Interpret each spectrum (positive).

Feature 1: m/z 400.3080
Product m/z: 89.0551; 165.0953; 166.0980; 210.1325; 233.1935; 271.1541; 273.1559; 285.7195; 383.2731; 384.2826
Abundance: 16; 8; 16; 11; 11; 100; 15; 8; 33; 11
ann: -; -; C10H14O2+•; C8H20NO5+; -; C14H23O5+; -; -; -; -
Call: Composition C22H42NO5+; not identified further. It comes off at 541 s.

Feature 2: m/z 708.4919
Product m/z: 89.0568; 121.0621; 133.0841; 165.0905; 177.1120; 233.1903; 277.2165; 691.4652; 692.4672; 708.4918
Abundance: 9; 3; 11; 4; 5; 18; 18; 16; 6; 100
ann: -; -; -; C10H13O2+; C8H17O4+; C16H25O+; C18H29O2+; -; -; precursor
Call: C36H70NO12+; most likely C36H66O12 as [M+NH4]+. No structure assigned. It comes off at 651 s.
Candidates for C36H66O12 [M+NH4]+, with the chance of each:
  Octoxynol-11, CC(C)(C)CC(C)(C)c1ccc(OCCOCCOCCOCCOCCOCCOCCOCCOCCOCCOCCO)cc1, p=51%
  CCCCCCCCc1ccc(OCCOCCOCCOCCOCCOCCOCCOCCOCCOCCOCCO)cc1, p=11%
  other, p=38%

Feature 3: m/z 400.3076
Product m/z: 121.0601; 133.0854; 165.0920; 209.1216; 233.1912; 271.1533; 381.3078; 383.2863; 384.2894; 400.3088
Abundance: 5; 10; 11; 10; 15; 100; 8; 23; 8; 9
ann: -; -; -; -; -; C14H23O5+; -; -; -; precursor
Call: Composition C22H42NO5+; not identified further. It comes off at 538 s.

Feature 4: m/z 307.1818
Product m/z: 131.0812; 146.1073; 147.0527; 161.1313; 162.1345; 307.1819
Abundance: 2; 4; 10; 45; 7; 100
ann: -; -; -; C12H17+; -; precursor
Call: C20H22N2O, seen as [M+H]+. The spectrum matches Fenazaquin, CC(C)(C)c1ccc(CCOc2ncnc3ccccc23)cc1 (MSI level 2). (Organoheterocyclic compounds > Diazanaphthalenes). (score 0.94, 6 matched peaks). It comes off at 496 s.

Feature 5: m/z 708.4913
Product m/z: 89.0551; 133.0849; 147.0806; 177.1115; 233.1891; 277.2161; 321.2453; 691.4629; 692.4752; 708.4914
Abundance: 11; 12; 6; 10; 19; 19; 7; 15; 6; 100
ann: -; C6H13O3+; C10H11O+; C8H17O4+; C16H25O+; C18H29O2+; C23H31N+•; C36H67O12+; -; precursor
Call: Composition C36H70NO12+; not identified further. It comes off at 516 s.

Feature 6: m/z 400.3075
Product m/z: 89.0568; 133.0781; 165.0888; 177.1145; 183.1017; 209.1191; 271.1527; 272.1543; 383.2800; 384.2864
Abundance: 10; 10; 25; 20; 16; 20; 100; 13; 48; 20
ann: -; -; -; -; C10H15O3+; -; C14H23O5+; -; C22H39O5+; -
Call: Composition C22H42NO5+; not identified further. It comes off at 573 s.

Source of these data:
Species: Citrus sinensis
Instrument: maXis 4G
Study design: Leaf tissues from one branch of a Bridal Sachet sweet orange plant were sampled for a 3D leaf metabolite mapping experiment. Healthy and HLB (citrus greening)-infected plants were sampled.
Sample metadata: material: leaf; extract: ethanol (100%)
Title: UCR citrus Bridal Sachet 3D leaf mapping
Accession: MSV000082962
